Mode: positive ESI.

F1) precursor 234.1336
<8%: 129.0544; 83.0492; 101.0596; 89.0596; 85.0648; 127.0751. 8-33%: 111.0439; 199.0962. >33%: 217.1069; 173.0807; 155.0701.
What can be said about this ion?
Composition C10H20NO5+; not identified further. Retention time: 4.7 min.
Peaks:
- 83.0492 C5H7O+ loss of C5H13NO4
- 101.0596 C5H9O2+ loss of C5H11NO3
- 111.0439 C6H7O2+ loss of C4H13NO3
- 129.0544 C6H9O3+ loss of C4H11NO2
- 155.0701 C8H11O3+ loss of C2H9NO2
- 173.0807 C8H13O4+ loss of C2H7NO
- 199.0962 C10H15O4+ loss of H2O + NH3
- 217.1069 C10H17O5+ loss of NH3

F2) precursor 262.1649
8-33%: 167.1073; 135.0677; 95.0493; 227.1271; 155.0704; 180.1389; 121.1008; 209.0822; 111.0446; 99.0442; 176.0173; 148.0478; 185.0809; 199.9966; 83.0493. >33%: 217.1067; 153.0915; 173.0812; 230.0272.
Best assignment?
Composition C12H24NO5+; not identified further. Retention time: 4.7 min.
Peaks:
- 83.0493 C5H7O+ loss of C7H17NO4
- 95.0493 C6H7O+ loss of C6H17NO4
- 99.0442 C5H7O2+ loss of C7H17NO3
- 111.0446 C6H7O2+ loss of C6H17NO3
- 121.1008 C9H13+ loss of C3H11NO5
- 153.0915 C9H13O2+ loss of C3H11NO3
- 167.1073 C10H15O2+ loss of C2H9NO3
- 173.0812 C8H13O4+ loss of C4H11NO
- 180.1389 C11H18NO+ loss of CH6O4
- 185.0809 C9H13O4+ loss of C3H11NO
- 217.1067 C10H17O5+ loss of C2H7N
- 227.1271 C12H19O4+ loss of H2O + NH3

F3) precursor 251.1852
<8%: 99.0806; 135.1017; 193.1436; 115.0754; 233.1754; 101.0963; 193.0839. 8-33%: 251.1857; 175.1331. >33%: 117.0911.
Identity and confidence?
Ion C12H27O5+, likely [M+H]+ of C12H26O5; structure open. Likely class: Organooxygen compounds. Retention time: 4.7 min.
Possible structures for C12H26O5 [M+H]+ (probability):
- CC(O)COCC(C)OC(C)COCC(C)O 0.29
- Tetrapropylene glycol, CC(O)COC(C)COC(C)COC(C)CO 0.18
- CC(O)COC(C)COCC(C)OCC(C)O 0.17
- 1-[2-[2-(2-hydroxypropoxy)propoxy]propoxy]propan-2-ol, CC(O)COCC(C)OCC(C)OCC(C)O 0.09
- 3-[3-[3-(3-hydroxypropoxy)propoxy]propoxy]propan-1-ol, OCCCOCCCOCCCOCCCO 0.09
- not listed 0.18
Peaks:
- 99.0806 C6H11O+ loss of C6H16O4
- 117.0911 C6H13O2+ loss of C6H14O3
- 135.1017 C6H15O3+ loss of C6H12O2
- 175.1331 C9H19O3+ loss of C3H8O2
- 193.1436 C9H21O4+ loss of C3H6O
- 251.1857 C12H27O5+ precursor

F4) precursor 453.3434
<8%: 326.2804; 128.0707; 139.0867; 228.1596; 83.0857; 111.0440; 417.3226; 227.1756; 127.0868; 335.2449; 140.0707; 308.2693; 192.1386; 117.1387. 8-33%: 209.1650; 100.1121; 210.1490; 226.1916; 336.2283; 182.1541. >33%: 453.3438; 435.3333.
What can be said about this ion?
Composition C24H45N4O4+; not identified further. Likely class: Lactams. Retention time: 4.8 min.
Peaks:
- 83.0857 C6H11+
- 100.1121 C6H14N+
- 111.0440 C6H7O2+
- 127.0868 C6H11N2O+
- 128.0707 C6H10NO2+
- 139.0867 C7H11N2O+
- 182.1541 C11H20NO+
- 209.1650 C12H21N2O+
- 210.1490 C12H20NO2+
- 226.1916 C12H24N3O+
- 227.1756 C12H23N2O2+
- 228.1596 C12H22NO3+
- 326.2804 C18H36N3O2+ loss of C6H9NO2
- 335.2449 C18H31N4O2+ loss of C6H14O2
- 336.2283 C18H30N3O3+ loss of C6H15NO
- 417.3226 C24H41N4O2+ loss of 2 H2O
- 435.3333 C24H43N4O3+ loss of H2O
- 453.3438 C24H45N4O4+ precursor

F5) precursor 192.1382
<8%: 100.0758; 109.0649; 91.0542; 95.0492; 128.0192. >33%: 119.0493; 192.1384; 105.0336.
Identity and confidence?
Composition C12H18NO+; not identified further. Likely class: Benzene and substituted derivatives. Retention time: 4.8 min.
Peaks:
- 100.0758 C5H10NO+ loss of C7H8
- 105.0336 C7H5O+ loss of C5H13N
- 119.0493 C8H7O+ loss of C4H11N
- 192.1384 C12H18NO+ precursor

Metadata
Source given for the study: environmental samples
Acquired on: Q Exactive
Setting: coral reef
Material: reef water dissolved organic matter
Study: Moorea2021 Diel PearlJam Recharge
